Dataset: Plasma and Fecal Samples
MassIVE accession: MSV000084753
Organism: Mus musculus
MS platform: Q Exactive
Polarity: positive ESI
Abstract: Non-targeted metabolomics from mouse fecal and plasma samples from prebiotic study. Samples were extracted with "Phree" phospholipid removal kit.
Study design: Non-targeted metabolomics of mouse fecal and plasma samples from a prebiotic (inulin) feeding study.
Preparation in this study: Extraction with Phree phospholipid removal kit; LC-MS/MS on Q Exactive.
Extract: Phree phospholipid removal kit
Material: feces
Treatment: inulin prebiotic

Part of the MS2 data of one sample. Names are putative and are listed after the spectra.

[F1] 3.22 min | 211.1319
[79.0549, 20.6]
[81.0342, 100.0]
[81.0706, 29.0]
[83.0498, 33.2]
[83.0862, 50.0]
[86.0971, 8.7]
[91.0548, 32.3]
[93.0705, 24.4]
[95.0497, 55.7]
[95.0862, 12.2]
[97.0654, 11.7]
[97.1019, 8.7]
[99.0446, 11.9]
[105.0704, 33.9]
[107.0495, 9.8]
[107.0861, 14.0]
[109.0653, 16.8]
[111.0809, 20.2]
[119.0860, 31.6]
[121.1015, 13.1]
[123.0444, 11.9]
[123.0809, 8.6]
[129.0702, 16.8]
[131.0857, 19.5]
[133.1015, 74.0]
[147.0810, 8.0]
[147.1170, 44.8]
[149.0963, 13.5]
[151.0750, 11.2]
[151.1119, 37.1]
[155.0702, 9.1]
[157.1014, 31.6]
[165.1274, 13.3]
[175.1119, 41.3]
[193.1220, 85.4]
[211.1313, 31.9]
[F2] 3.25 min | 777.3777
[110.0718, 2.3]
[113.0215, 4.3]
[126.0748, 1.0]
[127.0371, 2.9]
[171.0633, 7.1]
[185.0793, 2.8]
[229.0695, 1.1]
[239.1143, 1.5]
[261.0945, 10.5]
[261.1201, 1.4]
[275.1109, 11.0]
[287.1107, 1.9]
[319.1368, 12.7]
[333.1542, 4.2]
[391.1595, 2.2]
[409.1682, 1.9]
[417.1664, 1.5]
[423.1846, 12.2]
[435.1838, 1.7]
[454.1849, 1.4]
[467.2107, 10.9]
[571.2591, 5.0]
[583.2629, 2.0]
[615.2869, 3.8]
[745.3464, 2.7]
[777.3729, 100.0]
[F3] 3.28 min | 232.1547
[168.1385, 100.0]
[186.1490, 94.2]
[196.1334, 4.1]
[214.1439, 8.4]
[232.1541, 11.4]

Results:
F1 (211.1319): Ion formula C12H19O3+; adduct and structure open.
Possible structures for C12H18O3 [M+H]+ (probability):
- 2-furan-octanoic acid, O=C(O)CCCCCCCc1ccco1 (0.29)
- something else (0.71)
F2 (777.3777): No annotation.
F3 (232.1547): Ion formula C11H22NO4+; adduct and structure open.
